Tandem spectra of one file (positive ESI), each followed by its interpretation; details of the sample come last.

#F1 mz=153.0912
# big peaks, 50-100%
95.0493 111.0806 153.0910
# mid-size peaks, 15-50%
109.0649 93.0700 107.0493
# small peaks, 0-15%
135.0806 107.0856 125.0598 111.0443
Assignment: The ion is C9H13O2+. Estimated probability 1.00. Elutes at 0.6 min.
Assigned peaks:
  93.0700 C7H9+ loss of C2H4O2
  95.0493 C6H7O+ loss of C3H6O
  107.0493 C7H7O+ loss of C2H6O
  107.0856 C8H11+ loss of CH2O2
  109.0649 C7H9O+ loss of C2H4O
  111.0443 C6H7O2+ loss of C3H6
  111.0806 C7H11O+ loss of C2H2O
  125.0598 C7H9O2+ loss of C2H4
  153.0910 C9H13O2+ (precursor)

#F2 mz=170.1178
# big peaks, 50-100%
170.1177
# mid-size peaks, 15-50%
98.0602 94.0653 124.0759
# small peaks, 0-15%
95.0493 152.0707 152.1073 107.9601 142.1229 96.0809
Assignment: The ion is C9H16NO2+. May be an in-source fragment. Estimated probability 0.97. Elutes at 0.6 min.
Assigned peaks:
  94.0653 C6H8N+ loss of C3H8O2
  95.0493 C6H7O+ loss of C3H9NO
  96.0809 C6H10N+ loss of C3H6O2
  98.0602 C5H8NO+ loss of C4H8O
  124.0759 C7H10NO+ loss of C2H6O
  142.1229 C8H16NO+ loss of CO
  152.1073 C9H14NO+ loss of H2O
  170.1177 C9H16NO2+ (precursor)

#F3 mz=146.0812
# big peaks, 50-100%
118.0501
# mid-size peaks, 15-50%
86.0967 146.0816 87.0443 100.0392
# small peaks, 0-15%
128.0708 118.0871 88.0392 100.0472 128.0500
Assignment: C6H12NO3+; most likely C6H11NO3 as [M+H]+. No structure assigned. Likely class: Carboxylic acids and derivatives. Estimated probability 0.99. Elutes at 0.6 min.
Assigned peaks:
  87.0443 C4H7O2+ loss of C2H5NO
  100.0392 C4H6NO2+ loss of C2H6O
  118.0501 C4H8NO3+ loss of C2H4
  128.0708 C6H10NO2+ loss of H2O
  146.0816 C6H12NO3+ (precursor)

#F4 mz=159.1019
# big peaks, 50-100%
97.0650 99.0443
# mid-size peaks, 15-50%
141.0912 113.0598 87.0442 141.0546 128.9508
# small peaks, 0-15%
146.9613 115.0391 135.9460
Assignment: C8H15O3+; most likely C8H14O3 as [M+H]+. No structure assigned. Estimated probability 0.87. Elutes at 0.6 min.
Assigned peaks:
  87.0442 C4H7O2+ loss of C4H8O
  97.0650 C6H9O+ loss of C2H6O2
  99.0443 C5H7O2+ loss of C3H8O
  113.0598 C6H9O2+ loss of C2H6O
  115.0391 C5H7O3+ loss of C3H8
  141.0912 C8H13O2+ loss of H2O

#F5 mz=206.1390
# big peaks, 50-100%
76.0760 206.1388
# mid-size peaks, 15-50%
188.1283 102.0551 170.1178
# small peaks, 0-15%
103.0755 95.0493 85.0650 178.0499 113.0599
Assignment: Level 2: Dexpanthenol | C9H19NO4 | [M+H]+ | OCCCNC(=O)C(O)C(C)(C)CO. Class: Lipids and lipid-like molecules > Fatty Acyls. Elutes at 0.6 min.
Assigned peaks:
  76.0760 C3H10NO+ loss of C6H10O3
  85.0650 C5H9O+ loss of C4H11NO3
  95.0493 C6H7O+ loss of C3H13NO3
  102.0551 C4H8NO2+ loss of C5H12O2
  103.0755 C5H11O2+ loss of C4H9NO2
  113.0599 C6H9O2+ loss of C3H11NO2
  170.1178 C9H16NO2+ loss of 2 H2O
  188.1283 C9H18NO3+ loss of H2O
  206.1388 C9H20NO4+ (precursor)

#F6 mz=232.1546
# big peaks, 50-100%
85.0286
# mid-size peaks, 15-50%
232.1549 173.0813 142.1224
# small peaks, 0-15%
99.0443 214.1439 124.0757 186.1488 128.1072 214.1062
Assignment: acylcarnitine; CAR 4:0; C11H21NO4; [M+H]+. Elutes at 0.7 min.
Assigned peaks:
  85.0286 C4H5O2+ loss of C7H17NO2
  99.0443 C5H7O2+ loss of C6H15NO2
  124.0757 C7H10NO+ loss of C4H12O3
  128.1072 C7H14NO+ loss of C4H8O3
  142.1224 C8H16NO+ loss of C3H6O3
  173.0813 C8H13O4+ loss of C3H9N
  186.1488 C10H20NO2+ loss of CH2O2
  214.1439 C11H20NO3+ loss of H2O
  232.1549 C11H22NO4+ (precursor)

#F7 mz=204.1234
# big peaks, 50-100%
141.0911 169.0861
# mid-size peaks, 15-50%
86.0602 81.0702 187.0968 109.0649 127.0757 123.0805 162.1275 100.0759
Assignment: The ion is C9H18NO4+. Estimated probability 0.99. Elutes at 0.7 min.
Assigned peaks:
  81.0702 C6H9+ loss of C3H9NO4
  86.0602 C4H8NO+ loss of C5H10O3
  100.0759 C5H10NO+ loss of C4H8O3
  109.0649 C7H9O+ loss of C2H9NO3
  127.0757 C7H11O2+ loss of C2H7NO2
  141.0911 C8H13O2+ loss of CH5NO2
  169.0861 C9H13O3+ loss of H2O + NH3
  187.0968 C9H15O4+ loss of NH3

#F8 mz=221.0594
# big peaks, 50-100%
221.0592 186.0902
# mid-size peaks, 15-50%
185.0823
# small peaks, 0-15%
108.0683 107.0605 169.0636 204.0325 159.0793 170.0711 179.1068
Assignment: C10H10ClN4+; most likely C10H9ClN4 as [M+H]+. No structure assigned. Estimated probability 0.98. Elutes at 0.7 min.
Candidates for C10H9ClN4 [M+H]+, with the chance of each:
  4-N-(6-chloropyridazin-3-yl)benzene-1,4-diamine, Nc1ccc(Nc2ccc(Cl)nn2)cc1, p=29%
  4-N-(5-chloropyrimidin-2-yl)benzene-1,4-diamine, Nc1ccc(Nc2ncc(Cl)cn2)cc1, p=4%
  Nc1ccc(Nc2nccc(Cl)n2)cc1 (in silico), p=3%
  other, p=64%
Assigned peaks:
  107.0605 C6H7N2+ loss of C4H3ClN2
  108.0683 C6H8N2+•
  185.0823 C10H9N4+ loss of HCl
  186.0902 C10H10N4+•
  221.0592 C10H10ClN4+ (precursor)

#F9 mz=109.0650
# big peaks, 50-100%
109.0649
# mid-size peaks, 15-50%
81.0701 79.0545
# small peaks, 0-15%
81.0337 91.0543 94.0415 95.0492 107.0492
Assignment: The ion is C7H9O+. Estimated probability 1.00. Elutes at 0.7 min.
Assigned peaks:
  79.0545 C6H7+ loss of CH2O
  81.0337 C5H5O+ loss of C2H4
  81.0701 C6H9+ loss of CO
  91.0543 C7H7+ loss of H2O
  95.0492 C6H7O+ loss of CH2
  109.0649 C7H9O+ (precursor)

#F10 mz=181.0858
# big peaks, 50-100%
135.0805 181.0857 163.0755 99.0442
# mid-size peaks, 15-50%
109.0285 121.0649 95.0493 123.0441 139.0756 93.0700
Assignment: The ion is C10H13O3+. Estimated probability 1.00. Elutes at 0.7 min.
Assigned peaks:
  93.0700 C7H9+ loss of C3H4O3
  95.0493 C6H7O+ loss of C4H6O2
  99.0442 C5H7O2+ loss of C5H6O
  109.0285 C6H5O2+ loss of C4H8O
  121.0649 C8H9O+ loss of C2H4O2
  123.0441 C7H7O2+ loss of C3H6O
  139.0756 C8H11O2+ loss of C2H2O
  163.0755 C10H11O2+ loss of H2O
  181.0857 C10H13O3+ (precursor)

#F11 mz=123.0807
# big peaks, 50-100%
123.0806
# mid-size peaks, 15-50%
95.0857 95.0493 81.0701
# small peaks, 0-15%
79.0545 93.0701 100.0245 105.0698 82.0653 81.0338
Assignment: The ion is C8H11O+. Estimated probability 1.00. Elutes at 0.7 min.
Assigned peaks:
  79.0545 C6H7+ loss of C2H4O
  81.0338 C5H5O+ loss of C3H6
  81.0701 C6H9+ loss of C2H2O
  93.0701 C7H9+ loss of CH2O
  95.0493 C6H7O+ loss of C2H4
  95.0857 C7H11+ loss of CO
  105.0698 C8H9+ loss of H2O

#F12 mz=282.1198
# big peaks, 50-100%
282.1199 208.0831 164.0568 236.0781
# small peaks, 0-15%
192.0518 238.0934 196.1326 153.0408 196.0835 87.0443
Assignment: C11H16N5O4+; most likely C11H15N5O4 as [M+H]+. No structure assigned. Likely class: Imidazopyrimidines. Estimated probability 0.95. Elutes at 0.7 min.
Assigned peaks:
  164.0568 C6H6N5O+ loss of C5H10O3
  192.0518 C7H6N5O2+ loss of C4H10O2
  208.0831 C8H10N5O2+ loss of C3H6O2
  236.0781 C9H10N5O3+ loss of C2H6O
  238.0934 C9H12N5O3+ loss of C2H4O
  282.1199 C11H16N5O4+ (precursor)

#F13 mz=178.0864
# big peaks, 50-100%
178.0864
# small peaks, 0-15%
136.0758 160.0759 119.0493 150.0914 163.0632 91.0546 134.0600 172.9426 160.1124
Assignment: C10H12NO2+; most likely C10H11NO2 as [M+H]+. No structure assigned. Estimated probability 0.90. Elutes at 0.7 min.
Candidates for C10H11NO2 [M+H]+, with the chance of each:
  5-Hydroxytryptophol, OCCc1c[nH]c2ccc(O)cc12, p=14%
  other, p=86%
Assigned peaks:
  91.0546 C7H7+ loss of C3H5NO2
  119.0493 C8H7O+ loss of C2H5NO
  134.0600 C8H8NO+ loss of C2H4O
  136.0758 C8H10NO+ loss of C2H2O
  150.0914 C9H12NO+ loss of CO
  160.0759 C10H10NO+ loss of H2O
  163.0632 C9H9NO2+•
  178.0864 C10H12NO2+ (precursor)

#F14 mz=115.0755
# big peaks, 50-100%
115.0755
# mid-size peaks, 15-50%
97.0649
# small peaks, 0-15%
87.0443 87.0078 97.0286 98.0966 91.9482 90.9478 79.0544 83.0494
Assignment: C6H11O2+; most likely C6H10O2 as [M+H]+. No structure assigned. Estimated probability 0.97. Elutes at 0.7 min.
Candidates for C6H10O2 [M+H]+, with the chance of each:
  3-hexenoic acid, CCC=CCC(=O)O, p=7%
  Adipaldehyde, O=CCCCCC=O, p=6%
  4-methyl-2-oxopentanal, CC(C)CC(=O)C=O, p=5%
  2,3-hexanedione, CCCC(=O)C(C)=O, p=5%
  Hexane-2,5-dione, CC(=O)CCC(C)=O, p=4%
  other, p=73%
Assigned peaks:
  79.0544 C6H7+ loss of 2 H2O
  83.0494 C5H7O+ loss of CH4O
  87.0443 C4H7O2+ loss of C2H4
  97.0649 C6H9O+ loss of H2O
  115.0755 C6H11O2+ (precursor)

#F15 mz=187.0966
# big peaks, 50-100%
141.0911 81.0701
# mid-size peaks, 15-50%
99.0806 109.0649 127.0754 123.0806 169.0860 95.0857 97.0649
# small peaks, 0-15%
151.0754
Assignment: The ion is C9H15O4+. Estimated probability 1.00. Elutes at 0.7 min.
Assigned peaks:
  81.0701 C6H9+ loss of C3H6O4
  95.0857 C7H11+ loss of C2H4O4
  97.0649 C6H9O+ loss of C3H6O3
  99.0806 C6H11O+ loss of C3H4O3
  109.0649 C7H9O+ loss of C2H6O3
  127.0754 C7H11O2+ loss of C2H4O2
  141.0911 C8H13O2+ loss of CH2O2
  151.0754 C9H11O2+ loss of 2 H2O
  169.0860 C9H13O3+ loss of H2O

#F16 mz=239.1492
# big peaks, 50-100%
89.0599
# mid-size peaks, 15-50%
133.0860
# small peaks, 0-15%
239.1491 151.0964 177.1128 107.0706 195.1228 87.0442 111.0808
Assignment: The ion is C10H23O6+. Likely class: Organooxygen compounds. May be an in-source fragment. Estimated probability 1.00. Elutes at 0.8 min.
Assigned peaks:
  89.0599 C4H9O2+ loss of C6H14O4
  133.0860 C6H13O3+ loss of C4H10O3
  239.1491 C10H23O6+ (precursor)

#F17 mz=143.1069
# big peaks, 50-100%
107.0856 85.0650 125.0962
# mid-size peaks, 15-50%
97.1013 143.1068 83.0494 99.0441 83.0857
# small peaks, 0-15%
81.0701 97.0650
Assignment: C8H15O2+; most likely C8H14O2 as [M+H]+. No structure assigned. Estimated probability 0.80. Elutes at 0.8 min.
Assigned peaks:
  81.0701 C6H9+ loss of C2H6O2
  83.0494 C5H7O+ loss of C3H8O
  83.0857 C6H11+ loss of C2H4O2
  85.0650 C5H9O+ loss of C3H6O
  97.0650 C6H9O+ loss of C2H6O
  97.1013 C7H13+ loss of CH2O2
  99.0441 C5H7O2+ loss of C3H8
  107.0856 C8H11+ loss of 2 H2O
  143.1068 C8H15O2+ (precursor)

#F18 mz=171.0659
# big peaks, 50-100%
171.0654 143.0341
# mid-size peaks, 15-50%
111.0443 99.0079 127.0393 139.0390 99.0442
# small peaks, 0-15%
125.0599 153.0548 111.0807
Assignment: The ion is C8H11O4+. Estimated probability 0.99. Elutes at 0.8 min.
Assigned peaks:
  99.0079 C4H3O3+ loss of C4H8O
  99.0442 C5H7O2+ loss of C3H4O2
  111.0443 C6H7O2+ loss of C2H4O2
  125.0599 C7H9O2+ loss of CH2O2
  127.0393 C6H7O3+ loss of C2H4O
  139.0390 C7H7O3+ loss of CH4O
  143.0341 C6H7O4+ loss of C2H4
  153.0548 C8H9O3+ loss of H2O
  171.0654 C8H11O4+ (precursor)

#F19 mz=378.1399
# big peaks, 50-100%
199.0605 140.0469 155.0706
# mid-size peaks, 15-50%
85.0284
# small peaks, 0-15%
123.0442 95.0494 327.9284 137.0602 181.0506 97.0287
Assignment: [M+NH4]+ of C15H20O10: Glucosyringic acid, COc1cc(C(=O)O)cc(OC)c1OC1OC(CO)C(O)C(O)C1O, or an isomer much like it. Likely class: Tannins. Estimated probability 0.92. Elutes at 0.9 min.
Candidates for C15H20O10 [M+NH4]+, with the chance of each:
  Glucosyringic acid, COc1cc(C(=O)O)cc(OC)c1OC1OC(CO)C(O)C(O)C1O, p=40%
  Benzoic acid + 1O, 2MeO, O-Hex, COc1cc(C(=O)OC2OC(CO)C(O)C(O)C2O)cc(OC)c1O, p=12%
  other, p=48%
Assigned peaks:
  85.0284 C4H5O2+
  95.0494 C6H7O+
  97.0287 C5H5O2+
  123.0442 C7H7O2+
  137.0602 C8H9O2+
  140.0469 C7H8O3+•
  155.0706 C8H11O3+
  181.0506 C9H9O4+ loss of C6H15NO6
  199.0605 C9H11O5+ loss of C6H13NO5

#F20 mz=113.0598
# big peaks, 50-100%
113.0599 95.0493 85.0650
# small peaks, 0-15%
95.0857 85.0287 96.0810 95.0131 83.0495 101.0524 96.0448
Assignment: C6H9O2+; most likely C6H8O2 as [M+H]+. No structure assigned. Estimated probability 0.92. Elutes at 0.9 min.
Candidates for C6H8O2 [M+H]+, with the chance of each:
  3-Methyl-1,2-cyclopentanedione, CC1CCC(=O)C1=O, p=13%
  4-methyl-2-oxopent-3-enal, CC(C)=CC(=O)C=O, p=6%
  2-methylpent-2-enedial, CC(C=O)=CCC=O, p=3%
  other, p=78%
Assigned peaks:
  85.0287 C4H5O2+ loss of C2H4
  85.0650 C5H9O+ loss of CO
  95.0493 C6H7O+ loss of H2O
  113.0599 C6H9O2+ (precursor)

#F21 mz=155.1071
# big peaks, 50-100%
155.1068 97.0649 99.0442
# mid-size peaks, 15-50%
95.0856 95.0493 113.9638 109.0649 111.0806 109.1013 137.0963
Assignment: C9H15O2+; most likely C9H14O2 as [M+H]+. No structure assigned. Estimated probability 0.85. Elutes at 1.0 min.
Assigned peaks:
  95.0493 C6H7O+ loss of C3H8O
  95.0856 C7H11+ loss of C2H4O2
  97.0649 C6H9O+ loss of C3H6O
  99.0442 C5H7O2+ loss of C4H8
  109.0649 C7H9O+ loss of C2H6O
  109.1013 C8H13+ loss of CH2O2
  111.0806 C7H11O+ loss of C2H4O
  137.0963 C9H13O+ loss of H2O
  155.1068 C9H15O2+ (precursor)

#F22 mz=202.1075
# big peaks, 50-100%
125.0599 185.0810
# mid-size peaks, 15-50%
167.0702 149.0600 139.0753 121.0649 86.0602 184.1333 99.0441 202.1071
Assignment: The ion is C9H16NO4+. Estimated probability 1.00. Elutes at 1.0 min.
Assigned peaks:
  99.0441 C5H7O2+ loss of C4H9NO2
  121.0649 C8H9O+ loss of CH7NO3
  125.0599 C7H9O2+ loss of C2H7NO2
  139.0753 C8H11O2+ loss of CH5NO2
  149.0600 C9H9O2+ loss of 2 H2O + NH3
  167.0702 C9H11O3+ loss of H2O + NH3
  185.0810 C9H13O4+ loss of NH3
  202.1071 C9H16NO4+ (precursor)

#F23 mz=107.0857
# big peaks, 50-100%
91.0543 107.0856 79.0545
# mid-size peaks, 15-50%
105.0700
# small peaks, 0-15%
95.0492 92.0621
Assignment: The ion is C8H11+. Estimated probability 1.00. Elutes at 1.0 min.
Candidates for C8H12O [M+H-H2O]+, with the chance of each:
  2,5-dimethylcyclohexa-2,4-dien-1-ol, CC1=CC=C(C)C(O)C1, p=7%
  1,5-dimethylcyclohexa-2,4-dien-1-ol, CC1=CC=CC(C)(O)C1, p=6%
  1,4-dimethylcyclohexa-2,4-dien-1-ol, CC1=CCC(C)(O)C=C1, p=5%
  other, p=82%
Assigned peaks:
  79.0545 C6H7+ loss of C2H4
  91.0543 C7H7+ loss of CH4
  107.0856 C8H11+ (precursor)

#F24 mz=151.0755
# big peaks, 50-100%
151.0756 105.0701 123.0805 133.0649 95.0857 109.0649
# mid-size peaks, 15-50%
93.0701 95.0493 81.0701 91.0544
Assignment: The ion is C9H11O2+. Estimated probability 1.00. Elutes at 1.0 min.
Assigned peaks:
  81.0701 C6H9+ loss of C3H2O2
  91.0544 C7H7+ loss of C2H4O2
  93.0701 C7H9+ loss of C2H2O2
  95.0493 C6H7O+ loss of C3H4O
  95.0857 C7H11+ loss of C2O2
  105.0701 C8H9+ loss of CH2O2
  109.0649 C7H9O+ loss of C2H2O
  133.0649 C9H9O+ loss of H2O
  151.0756 C9H11O2+ (precursor)

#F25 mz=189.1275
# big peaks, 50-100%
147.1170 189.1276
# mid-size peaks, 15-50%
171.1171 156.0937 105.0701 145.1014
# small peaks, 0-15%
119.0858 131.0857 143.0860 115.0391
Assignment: The ion is C13H17O+. Estimated probability 1.00. Elutes at 1.1 min.
Assigned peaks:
  105.0701 C8H9+ loss of C5H8O
  119.0858 C9H11+ loss of C4H6O
  131.0857 C10H11+ loss of C3H6O
  143.0860 C11H11+ loss of C2H6O
  145.1014 C11H13+ loss of C2H4O
  147.1170 C11H15+ loss of C2H2O
  156.0937 C12H12+•
  171.1171 C13H15+ loss of H2O
  189.1276 C13H17O+ (precursor)

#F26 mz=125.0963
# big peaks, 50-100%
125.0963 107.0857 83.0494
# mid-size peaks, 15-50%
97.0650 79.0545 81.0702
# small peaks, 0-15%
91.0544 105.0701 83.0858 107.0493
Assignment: The ion is C8H13O+. Likely class: Organooxygen compounds. Estimated probability 1.00. Elutes at 1.1 min.
Assigned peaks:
  79.0545 C6H7+ loss of C2H6O
  81.0702 C6H9+ loss of C2H4O
  83.0494 C5H7O+ loss of C3H6
  83.0858 C6H11+ loss of C2H2O
  91.0544 C7H7+ loss of CH6O
  97.0650 C6H9O+ loss of C2H4
  107.0857 C8H11+ loss of H2O

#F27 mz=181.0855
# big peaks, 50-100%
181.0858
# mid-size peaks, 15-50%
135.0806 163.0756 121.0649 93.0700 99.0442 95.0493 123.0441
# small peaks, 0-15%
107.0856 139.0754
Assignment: The ion is C10H13O3+. Estimated probability 1.00. Elutes at 1.1 min.
Assigned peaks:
  93.0700 C7H9+ loss of C3H4O3
  95.0493 C6H7O+ loss of C4H6O2
  99.0442 C5H7O2+ loss of C5H6O
  107.0856 C8H11+ loss of C2H2O3
  121.0649 C8H9O+ loss of C2H4O2
  123.0441 C7H7O2+ loss of C3H6O
  139.0754 C8H11O2+ loss of C2H2O
  163.0756 C10H11O2+ loss of H2O
  181.0858 C10H13O3+ (precursor)

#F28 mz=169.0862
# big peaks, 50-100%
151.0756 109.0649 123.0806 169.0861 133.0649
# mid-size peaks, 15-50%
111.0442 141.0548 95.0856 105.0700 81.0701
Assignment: The ion is C9H13O3+. Estimated probability 1.00. Elutes at 1.1 min.
Assigned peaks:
  81.0701 C6H9+ loss of C3H4O3
  95.0856 C7H11+ loss of C2H2O3
  105.0700 C8H9+ loss of CH2O2 + H2O
  109.0649 C7H9O+ loss of C2H4O2
  111.0442 C6H7O2+ loss of C3H6O
  133.0649 C9H9O+ loss of 2 H2O
  141.0548 C7H9O3+ loss of C2H4
  151.0756 C9H11O2+ loss of H2O
  169.0861 C9H13O3+ (precursor)

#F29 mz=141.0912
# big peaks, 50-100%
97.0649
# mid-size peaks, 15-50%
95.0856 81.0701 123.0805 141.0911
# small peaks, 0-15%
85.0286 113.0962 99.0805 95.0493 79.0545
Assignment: The ion is C8H13O2+. Estimated probability 1.00. Elutes at 1.2 min.
Assigned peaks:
  79.0545 C6H7+ loss of C2H6O2
  81.0701 C6H9+ loss of C2H4O2
  85.0286 C4H5O2+ loss of C4H8
  95.0493 C6H7O+ loss of C2H6O
  95.0856 C7H11+ loss of CH2O2
  97.0649 C6H9O+ loss of C2H4O
  99.0805 C6H11O+ loss of C2H2O
  113.0962 C7H13O+ loss of CO
  141.0911 C8H13O2+ (precursor)

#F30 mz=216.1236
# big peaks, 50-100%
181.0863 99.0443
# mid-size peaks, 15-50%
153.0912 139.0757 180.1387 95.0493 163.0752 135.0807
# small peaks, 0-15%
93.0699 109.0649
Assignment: The ion is C10H18NO4+. Estimated probability 1.00. Elutes at 1.2 min.
Assigned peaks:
  93.0699 C7H9+ loss of C3H9NO4
  95.0493 C6H7O+ loss of C4H11NO3
  99.0443 C5H7O2+ loss of C5H11NO2
  109.0649 C7H9O+ loss of C3H9NO3
  139.0757 C8H11O2+ loss of C2H7NO2
  153.0912 C9H13O2+ loss of CH5NO2
  163.0752 C10H11O2+ loss of 2 H2O + NH3
  181.0863 C10H13O3+ loss of H2O + NH3

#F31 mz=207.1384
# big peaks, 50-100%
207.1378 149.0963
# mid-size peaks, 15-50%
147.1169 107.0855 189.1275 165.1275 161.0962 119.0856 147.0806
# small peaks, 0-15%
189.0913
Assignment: C13H19O2+; most likely C13H18O2 as [M+H]+. No structure assigned. Estimated probability 0.77. Elutes at 1.2 min.
Assigned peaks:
  107.0855 C8H11+ loss of C5H8O2
  119.0856 C9H11+ loss of C4H8O2
  147.0806 C10H11O+ loss of C3H8O
  147.1169 C11H15+ loss of C2H4O2
  149.0963 C10H13O+ loss of C3H6O
  161.0962 C11H13O+ loss of C2H6O
  165.1275 C11H17O+ loss of C2H2O
  189.1275 C13H17O+ loss of H2O
  207.1378 C13H19O2+ (precursor)

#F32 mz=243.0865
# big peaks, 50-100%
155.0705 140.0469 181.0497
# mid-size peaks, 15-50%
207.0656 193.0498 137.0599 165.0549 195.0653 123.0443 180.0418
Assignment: C11H15O6+; most likely C11H14O6 as [M+H]+. No structure assigned. Likely class: Organooxygen compounds. Estimated probability 1.00. Elutes at 1.2 min.
Candidates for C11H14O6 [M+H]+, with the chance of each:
  2,3-dihydroxy-1-(4-hydroxy-3,5-dimethoxyphenyl)propan-1-one, COc1cc(C(=O)C(O)CO)cc(OC)c1O, p=48%
  methyl 2-hydroxy-2-(4-hydroxy-3,5-dimethoxyphenyl)acetate, COC(=O)C(O)c1cc(OC)c(O)c(OC)c1, p=4%
  other, p=48%
Assigned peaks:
  123.0443 C7H7O2+ loss of C4H8O4
  137.0599 C8H9O2+ loss of C3H6O4
  140.0469 C7H8O3+•
  155.0705 C8H11O3+ loss of C3H4O3
  165.0549 C9H9O3+ loss of C2H6O3
  180.0418 C9H8O4+•
  181.0497 C9H9O4+ loss of C2H6O2
  193.0498 C10H9O4+ loss of CH6O2
  195.0653 C10H11O4+ loss of CH4O2
  207.0656 C11H11O4+ loss of 2 H2O

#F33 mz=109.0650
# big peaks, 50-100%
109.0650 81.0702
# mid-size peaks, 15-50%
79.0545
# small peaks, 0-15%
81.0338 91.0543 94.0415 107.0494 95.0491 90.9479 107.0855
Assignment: The ion is C7H9O+. Estimated probability 1.00. Elutes at 1.2 min.
Assigned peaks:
  79.0545 C6H7+ loss of CH2O
  81.0338 C5H5O+ loss of C2H4
  81.0702 C6H9+ loss of CO
  91.0543 C7H7+ loss of H2O
  109.0650 C7H9O+ (precursor)

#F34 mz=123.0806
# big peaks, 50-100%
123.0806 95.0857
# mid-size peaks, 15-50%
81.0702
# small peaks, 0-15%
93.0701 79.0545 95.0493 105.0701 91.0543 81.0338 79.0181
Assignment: The ion is C8H11O+. Estimated probability 1.00. Elutes at 1.2 min.
Assigned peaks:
  79.0545 C6H7+ loss of C2H4O
  81.0702 C6H9+ loss of C2H2O
  91.0543 C7H7+ loss of CH4O
  93.0701 C7H9+ loss of CH2O
  95.0493 C6H7O+ loss of C2H4
  95.0857 C7H11+ loss of CO
  105.0701 C8H9+ loss of H2O

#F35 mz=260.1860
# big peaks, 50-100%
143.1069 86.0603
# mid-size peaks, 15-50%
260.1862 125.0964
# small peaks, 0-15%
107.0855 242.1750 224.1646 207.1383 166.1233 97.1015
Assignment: The ion is C13H26NO4+. Estimated probability 0.99. Elutes at 1.2 min.
Assigned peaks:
  86.0603 C4H8NO+ loss of C9H18O3
  97.1015 C7H13+ loss of C6H13NO4
  107.0855 C8H11+ loss of C5H15NO4
  143.1069 C8H15O2+ loss of C5H11NO2
  166.1233 C10H16NO+ loss of C3H10O3
  207.1383 C13H19O2+ loss of 2 H2O + NH3
  224.1646 C13H22NO2+ loss of 2 H2O
  242.1750 C13H24NO3+ loss of H2O
  260.1862 C13H26NO4+ (precursor)

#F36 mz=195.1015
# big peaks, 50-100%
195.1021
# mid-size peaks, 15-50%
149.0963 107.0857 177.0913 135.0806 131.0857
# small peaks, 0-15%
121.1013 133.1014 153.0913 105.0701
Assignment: The ion is C11H15O3+. Estimated probability 1.00. Elutes at 1.2 min.
Assigned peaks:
  105.0701 C8H9+ loss of C3H6O3
  107.0857 C8H11+ loss of C3H4O3
  131.0857 C10H11+ loss of CH2O2 + H2O
  133.1014 C10H13+ loss of CH2O3
  149.0963 C10H13O+ loss of CH2O2
  153.0913 C9H13O2+ loss of C2H2O
  177.0913 C11H13O2+ loss of H2O
  195.1021 C11H15O3+ (precursor)

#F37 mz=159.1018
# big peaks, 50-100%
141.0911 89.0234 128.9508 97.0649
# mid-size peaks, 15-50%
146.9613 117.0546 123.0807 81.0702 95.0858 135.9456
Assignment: The ion is C8H15O3+. Estimated probability 0.99. Elutes at 1.2 min.
Assigned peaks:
  81.0702 C6H9+ loss of C2H6O3
  89.0234 C3H5O3+ loss of C5H10
  95.0858 C7H11+ loss of CH2O2 + H2O
  97.0649 C6H9O+ loss of C2H6O2
  117.0546 C5H9O3+ loss of C3H6
  141.0911 C8H13O2+ loss of H2O

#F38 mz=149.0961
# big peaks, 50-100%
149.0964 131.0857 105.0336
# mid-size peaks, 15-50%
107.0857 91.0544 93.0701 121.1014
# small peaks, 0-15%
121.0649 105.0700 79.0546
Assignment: The ion is C10H13O+. Estimated probability 1.00. May be an in-source fragment of F36. Elutes at 1.3 min.
Assigned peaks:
  79.0546 C6H7+ loss of C4H6O
  91.0544 C7H7+ loss of C3H6O
  93.0701 C7H9+ loss of C3H4O
  105.0336 C7H5O+ loss of C3H8
  105.0700 C8H9+ loss of C2H4O
  107.0857 C8H11+ loss of C2H2O
  121.0649 C8H9O+ loss of C2H4
  131.0857 C10H11+ loss of H2O
  149.0964 C10H13O+ (precursor)

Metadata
Source given for the study: Homo sapiens
Instrument: Q Exactive
Extract: ethanol
Material: surface swab
Setting: house
Dataset: Homechem LCMS data
Tags: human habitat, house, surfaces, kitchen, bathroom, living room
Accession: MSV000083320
